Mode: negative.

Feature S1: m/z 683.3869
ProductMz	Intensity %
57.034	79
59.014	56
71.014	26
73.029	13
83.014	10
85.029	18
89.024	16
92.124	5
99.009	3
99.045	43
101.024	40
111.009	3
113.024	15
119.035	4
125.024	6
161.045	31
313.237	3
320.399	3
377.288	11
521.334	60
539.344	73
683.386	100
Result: Composition C32H59O15-; not identified further. Estimated probability 0.97. Energy setting: 27.5.
Assigned peaks: m/z 57.034 C3H5O-; m/z 59.014 C2H3O2-; m/z 71.014 C3H3O2-; m/z 73.029 C3H5O2-; m/z 83.014 C4H3O2-; m/z 85.029 C4H5O2-; m/z 89.024 C3H5O3-; m/z 99.045 C5H7O2-; m/z 101.024 C4H5O3-; m/z 111.009 C5H3O3-; m/z 113.024 C5H5O3-; m/z 119.035 C4H7O4-; m/z 125.024 C6H5O3-; m/z 161.045 C6H9O5-; m/z 521.334 C26H49O10-; m/z 539.344 C26H51O11-; m/z 683.386 C32H59O15- precursor

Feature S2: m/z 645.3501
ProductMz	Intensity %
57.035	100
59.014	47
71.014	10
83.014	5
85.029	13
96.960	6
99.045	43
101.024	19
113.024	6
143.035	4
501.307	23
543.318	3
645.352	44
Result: C32H53O13-; most likely C32H54O13 as [M-H]-. No structure assigned. Estimated probability 0.97. Energy setting: 27.5.
Assigned peaks: m/z 57.035 C3H5O-; m/z 59.014 C2H3O2-; m/z 71.014 C3H3O2-; m/z 83.014 C4H3O2-; m/z 85.029 C4H5O2-; m/z 99.045 C5H7O2-; m/z 101.024 C4H5O3-; m/z 113.024 C5H5O3-; m/z 501.307 C26H45O9-; m/z 645.352 C32H53O13- precursor

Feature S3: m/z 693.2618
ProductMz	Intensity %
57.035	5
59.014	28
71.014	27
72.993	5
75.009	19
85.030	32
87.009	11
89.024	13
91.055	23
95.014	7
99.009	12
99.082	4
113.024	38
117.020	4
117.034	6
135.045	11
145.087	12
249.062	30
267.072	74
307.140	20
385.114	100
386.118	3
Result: The ion is best explained as C30H45O18-. Energy setting: 27.5.
Assigned peaks: m/z 57.035 C3H5O-; m/z 59.014 C2H3O2-; m/z 71.014 C3H3O2-; m/z 72.993 C2HO3-; m/z 75.009 C2H3O3-; m/z 85.030 C4H5O2-; m/z 87.009 C3H3O3-; m/z 89.024 C3H5O3-; m/z 91.055 C7H7-; m/z 95.014 C5H3O2-; m/z 99.009 C4H3O3-; m/z 99.082 C6H11O-; m/z 113.024 C5H5O3-; m/z 117.020 C4H5O4-; m/z 117.034 C8H5O-; m/z 135.045 C8H7O2-; m/z 145.087 C7H13O3-; m/z 249.062 C9H13O8-; m/z 267.072 C9H15O9-; m/z 307.140 C13H23O8-; m/z 385.114 C17H21O10-

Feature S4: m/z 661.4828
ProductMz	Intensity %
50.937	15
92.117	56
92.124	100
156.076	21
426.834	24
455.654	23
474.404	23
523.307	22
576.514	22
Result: Unassigned. Energy setting: 27.5.

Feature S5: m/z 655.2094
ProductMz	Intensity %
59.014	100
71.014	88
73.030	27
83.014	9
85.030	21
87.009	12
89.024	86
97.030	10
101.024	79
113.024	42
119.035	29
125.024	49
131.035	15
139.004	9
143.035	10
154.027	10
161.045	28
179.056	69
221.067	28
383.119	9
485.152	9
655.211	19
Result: Tentative composition C26H39O19-. Estimated probability 0.83. Energy setting: 27.5.
Assigned peaks: m/z 59.014 C2H3O2-; m/z 71.014 C3H3O2-; m/z 73.030 C3H5O2-; m/z 83.014 C4H3O2-; m/z 85.030 C4H5O2-; m/z 87.009 C3H3O3-; m/z 89.024 C3H5O3-; m/z 97.030 C5H5O2-; m/z 101.024 C4H5O3-; m/z 113.024 C5H5O3-; m/z 119.035 C4H7O4-; m/z 125.024 C6H5O3-; m/z 131.035 C5H7O4-; m/z 143.035 C6H7O4-; m/z 161.045 C6H9O5-; m/z 179.056 C6H11O6-; m/z 221.067 C8H13O7-; m/z 383.119 C14H23O12-; m/z 485.152 C18H29O15-; m/z 655.211 C26H39O19- precursor

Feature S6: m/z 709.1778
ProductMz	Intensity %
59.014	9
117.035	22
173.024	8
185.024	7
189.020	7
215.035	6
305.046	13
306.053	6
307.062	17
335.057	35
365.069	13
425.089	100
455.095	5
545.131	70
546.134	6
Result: C35H33O16-; most likely C35H34O16 as [M-H]-. No structure assigned. Estimated probability 0.99. Energy setting: 27.5.
Assigned peaks: m/z 59.014 C2H3O2-; m/z 117.035 C8H5O-; m/z 215.035 C12H7O4-; m/z 335.057 C19H11O6-; m/z 425.089 C22H17O9-; m/z 545.131 C26H25O13-

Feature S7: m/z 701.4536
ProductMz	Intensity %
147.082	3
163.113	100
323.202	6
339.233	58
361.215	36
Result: No confident match or formula. Energy setting: 27.5.

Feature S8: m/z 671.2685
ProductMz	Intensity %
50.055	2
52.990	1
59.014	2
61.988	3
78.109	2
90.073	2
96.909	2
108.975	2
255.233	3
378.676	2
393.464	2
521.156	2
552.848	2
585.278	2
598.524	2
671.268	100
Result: Unknown. Energy setting: 27.5.

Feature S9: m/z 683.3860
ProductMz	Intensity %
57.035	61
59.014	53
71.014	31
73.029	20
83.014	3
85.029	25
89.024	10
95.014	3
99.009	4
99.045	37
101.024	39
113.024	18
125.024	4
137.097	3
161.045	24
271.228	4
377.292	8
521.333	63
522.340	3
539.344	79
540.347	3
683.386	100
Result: Composition C32H59O15-; not identified further. Estimated probability 0.97. Energy setting: 27.5.
Assigned peaks: m/z 57.035 C3H5O-; m/z 59.014 C2H3O2-; m/z 71.014 C3H3O2-; m/z 73.029 C3H5O2-; m/z 85.029 C4H5O2-; m/z 89.024 C3H5O3-; m/z 99.009 C4H3O3-; m/z 99.045 C5H7O2-; m/z 101.024 C4H5O3-; m/z 113.024 C5H5O3-; m/z 125.024 C6H5O3-; m/z 161.045 C6H9O5-; m/z 271.228 C16H31O3-; m/z 377.292 C20H41O6-; m/z 521.333 C26H49O10-; m/z 539.344 C26H51O11-; m/z 683.386 C32H59O15- precursor

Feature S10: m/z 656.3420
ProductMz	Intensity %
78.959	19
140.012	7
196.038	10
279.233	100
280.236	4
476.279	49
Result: Unknown. Energy setting: 27.5.

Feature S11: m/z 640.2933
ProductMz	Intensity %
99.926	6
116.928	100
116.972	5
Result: No annotation. Energy setting: 27.5.

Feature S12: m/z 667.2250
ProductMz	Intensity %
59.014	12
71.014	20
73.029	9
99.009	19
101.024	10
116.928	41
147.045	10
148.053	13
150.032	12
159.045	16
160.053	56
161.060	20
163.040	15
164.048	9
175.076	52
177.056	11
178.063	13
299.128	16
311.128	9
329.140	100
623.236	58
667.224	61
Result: C31H39O16-; most likely C31H40O16 as [M-H]-. No structure assigned. Estimated probability 0.98. Energy setting: 27.5.
Assigned peaks: m/z 59.014 C2H3O2-; m/z 71.014 C3H3O2-; m/z 73.029 C3H5O2-; m/z 99.009 C4H3O3-; m/z 101.024 C4H5O3-; m/z 147.045 C9H7O2-; m/z 148.053 C9H8O2-•; m/z 150.032 C8H6O3-•; m/z 159.045 C10H7O2-; m/z 160.053 C10H8O2-•; m/z 161.060 C10H9O2-; m/z 163.040 C9H7O3-; m/z 175.076 C11H11O2-; m/z 177.056 C10H9O3-; m/z 178.063 C10H10O3-•; m/z 299.128 C18H19O4-; m/z 311.128 C19H19O4-; m/z 329.140 C19H21O5-; m/z 667.224 C31H39O16- precursor

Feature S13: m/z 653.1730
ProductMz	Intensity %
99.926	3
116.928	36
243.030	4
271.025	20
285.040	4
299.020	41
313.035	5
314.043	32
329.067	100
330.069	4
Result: C29H33O17-; most likely C29H34O17 as [M-H]-. No structure assigned. Estimated probability 0.99. Energy setting: 27.5.
Assigned peaks: m/z 243.030 C13H7O5-; m/z 285.040 C15H9O6-; m/z 313.035 C16H9O7-; m/z 314.043 C16H10O7-•; m/z 329.067 C17H13O7-
Possible structures for C29H34O17 [M-H]- (probability): 27% COc1cc2occ(-c3ccc(OC4OC(COC5OC(CO)C(O)C(O)C5O)C(O)C(O)C4O)c(O)c3)c(=O)c2c(OC)c1O; 3% COc1ccc(-c2coc3cc(OC4OC(COC5OC(CO)C(O)C(O)C5O)C(O)C(O)C4O)c(OC)c(O)c3c2=O)cc1O; 70% none of these

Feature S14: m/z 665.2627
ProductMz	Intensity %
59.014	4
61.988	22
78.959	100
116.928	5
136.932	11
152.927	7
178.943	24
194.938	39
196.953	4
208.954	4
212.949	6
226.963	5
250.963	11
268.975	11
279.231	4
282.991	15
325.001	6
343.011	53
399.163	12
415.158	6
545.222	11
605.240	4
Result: Unknown. Energy setting: 27.5.

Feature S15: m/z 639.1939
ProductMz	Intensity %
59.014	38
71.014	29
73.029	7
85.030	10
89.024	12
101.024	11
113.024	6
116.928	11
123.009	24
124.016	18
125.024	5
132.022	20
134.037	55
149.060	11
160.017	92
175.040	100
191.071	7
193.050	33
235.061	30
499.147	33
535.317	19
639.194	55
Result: Composition C29H35O16-; not identified further. Estimated probability 0.97. Energy setting: 27.5.
Assigned peaks: m/z 59.014 C2H3O2-; m/z 71.014 C3H3O2-; m/z 73.029 C3H5O2-; m/z 85.030 C4H5O2-; m/z 89.024 C3H5O3-; m/z 101.024 C4H5O3-; m/z 113.024 C5H5O3-; m/z 124.016 C6H4O3-•; m/z 125.024 C6H5O3-; m/z 134.037 C8H6O2-•; m/z 149.060 C9H9O2-; m/z 175.040 C10H7O3-; m/z 191.071 C11H11O3-; m/z 193.050 C10H9O4-; m/z 235.061 C12H11O5-; m/z 639.194 C29H35O16- precursor

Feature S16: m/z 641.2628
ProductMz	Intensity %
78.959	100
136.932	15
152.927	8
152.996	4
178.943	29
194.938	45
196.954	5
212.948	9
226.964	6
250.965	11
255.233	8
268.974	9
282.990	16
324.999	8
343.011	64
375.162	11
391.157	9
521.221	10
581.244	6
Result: Not annotated. Energy setting: 27.5.

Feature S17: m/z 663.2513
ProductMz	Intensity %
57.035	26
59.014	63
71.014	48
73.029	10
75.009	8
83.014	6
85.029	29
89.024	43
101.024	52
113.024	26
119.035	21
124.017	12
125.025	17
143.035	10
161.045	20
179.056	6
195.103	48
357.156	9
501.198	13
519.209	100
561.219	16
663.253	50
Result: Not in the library, but it fragments like a known compound (C=CC(C)(CCC=C(C)C(=O)OC)OC1OC(COC(=O)CC(C)(O)CC(=O)O)C(OC2OC(CO)C(O)C(O)C2O)C(O)C1O) offset by -2.0157 = -H2. So [M-H]- of C29H44O17. Treat the relationship as a lead only. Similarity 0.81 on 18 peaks. Energy setting: 27.5.
Assigned peaks: m/z 57.035 C3H5O-; m/z 59.014 C2H3O2-; m/z 71.014 C3H3O2-; m/z 73.029 C3H5O2-; m/z 83.014 C4H3O2-; m/z 85.029 C4H5O2-; m/z 89.024 C3H5O3-; m/z 101.024 C4H5O3-; m/z 113.024 C5H5O3-; m/z 119.035 C4H7O4-; m/z 125.025 C6H5O3-; m/z 143.035 C6H7O4-; m/z 161.045 C6H9O5-; m/z 179.056 C6H11O6-; m/z 195.103 C11H15O3-; m/z 519.209 C23H35O13-; m/z 663.253 C29H43O17- precursor

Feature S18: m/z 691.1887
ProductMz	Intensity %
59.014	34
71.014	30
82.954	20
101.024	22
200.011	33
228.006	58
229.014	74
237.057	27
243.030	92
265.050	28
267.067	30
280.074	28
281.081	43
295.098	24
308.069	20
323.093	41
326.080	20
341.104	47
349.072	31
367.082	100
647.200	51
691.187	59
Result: C32H35O17-; most likely C32H36O17 as [M-H]-. No structure assigned. Estimated probability 0.97. Energy setting: 27.5.
Assigned peaks: m/z 59.014 C2H3O2-; m/z 71.014 C3H3O2-; m/z 101.024 C4H5O3-; m/z 243.030 C13H7O5-; m/z 265.050 C16H9O4-; m/z 267.067 C16H11O4-; m/z 280.074 C17H12O4-•; m/z 281.081 C17H13O4-; m/z 308.069 C18H12O5-•; m/z 323.093 C19H15O5-; m/z 326.080 C18H14O6-•; m/z 349.072 C20H13O6-; m/z 367.082 C20H15O7-; m/z 691.187 C32H35O17- precursor

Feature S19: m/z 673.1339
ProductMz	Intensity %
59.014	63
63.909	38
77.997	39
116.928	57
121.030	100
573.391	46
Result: No annotation. Energy setting: 27.5.

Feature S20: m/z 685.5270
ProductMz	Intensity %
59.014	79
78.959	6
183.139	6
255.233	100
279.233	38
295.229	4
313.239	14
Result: Unassigned. Energy setting: 27.5.

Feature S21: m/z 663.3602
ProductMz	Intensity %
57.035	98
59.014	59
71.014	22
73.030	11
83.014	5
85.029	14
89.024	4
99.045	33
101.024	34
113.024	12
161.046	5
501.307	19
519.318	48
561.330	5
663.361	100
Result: C32H55O14-; most likely C32H56O14 as [M-H]-. No structure assigned. Estimated probability 0.90. Energy setting: 27.5.
Assigned peaks: m/z 57.035 C3H5O-; m/z 59.014 C2H3O2-; m/z 71.014 C3H3O2-; m/z 73.030 C3H5O2-; m/z 83.014 C4H3O2-; m/z 85.029 C4H5O2-; m/z 89.024 C3H5O3-; m/z 99.045 C5H7O2-; m/z 101.024 C4H5O3-; m/z 113.024 C5H5O3-; m/z 161.046 C6H9O5-; m/z 501.307 C26H45O9-; m/z 519.318 C26H47O10-; m/z 663.361 C32H55O14- precursor

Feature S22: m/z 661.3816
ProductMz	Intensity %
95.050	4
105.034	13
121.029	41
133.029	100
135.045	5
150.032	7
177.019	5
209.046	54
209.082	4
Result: No confident match or formula. Energy setting: 27.5.

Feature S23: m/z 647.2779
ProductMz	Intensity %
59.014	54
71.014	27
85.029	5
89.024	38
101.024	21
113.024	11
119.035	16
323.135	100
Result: Composition C26H47O18-; not identified further. Estimated probability 0.98. Energy setting: 27.5.
Assigned peaks: m/z 59.014 C2H3O2-; m/z 71.014 C3H3O2-; m/z 85.029 C4H5O2-; m/z 89.024 C3H5O3-; m/z 101.024 C4H5O3-; m/z 113.024 C5H5O3-; m/z 119.035 C4H7O4-; m/z 323.135 C13H23O9-

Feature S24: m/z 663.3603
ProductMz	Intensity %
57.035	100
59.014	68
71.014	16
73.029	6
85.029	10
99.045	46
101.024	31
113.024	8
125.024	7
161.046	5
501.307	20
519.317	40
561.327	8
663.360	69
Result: C32H55O14-; most likely C32H56O14 as [M-H]-. No structure assigned. Estimated probability 0.90. Energy setting: 27.5.
Assigned peaks: m/z 57.035 C3H5O-; m/z 59.014 C2H3O2-; m/z 71.014 C3H3O2-; m/z 73.029 C3H5O2-; m/z 85.029 C4H5O2-; m/z 99.045 C5H7O2-; m/z 101.024 C4H5O3-; m/z 113.024 C5H5O3-; m/z 125.024 C6H5O3-; m/z 161.046 C6H9O5-; m/z 501.307 C26H45O9-; m/z 519.317 C26H47O10-; m/z 561.327 C28H49O11-; m/z 663.360 C32H55O14- precursor

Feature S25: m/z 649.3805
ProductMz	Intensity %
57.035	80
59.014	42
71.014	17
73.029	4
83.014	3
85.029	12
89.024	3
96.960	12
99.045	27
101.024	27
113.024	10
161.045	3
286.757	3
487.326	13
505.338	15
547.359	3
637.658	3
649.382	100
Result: C32H57O13-; most likely C32H58O13 as [M-H]-. No structure assigned. Estimated probability 0.95. Energy setting: 27.5.
Assigned peaks: m/z 57.035 C3H5O-; m/z 59.014 C2H3O2-; m/z 71.014 C3H3O2-; m/z 73.029 C3H5O2-; m/z 85.029 C4H5O2-; m/z 99.045 C5H7O2-; m/z 101.024 C4H5O3-; m/z 113.024 C5H5O3-; m/z 487.326 C26H47O8-; m/z 505.338 C26H49O9-; m/z 649.382 C32H57O13- precursor

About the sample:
Species named by the depositors: Triticum aestivum
MS platform: Q Exactive
Project: Reference metabolome of Triticum aestivum, several tissues, redundant spectra removed
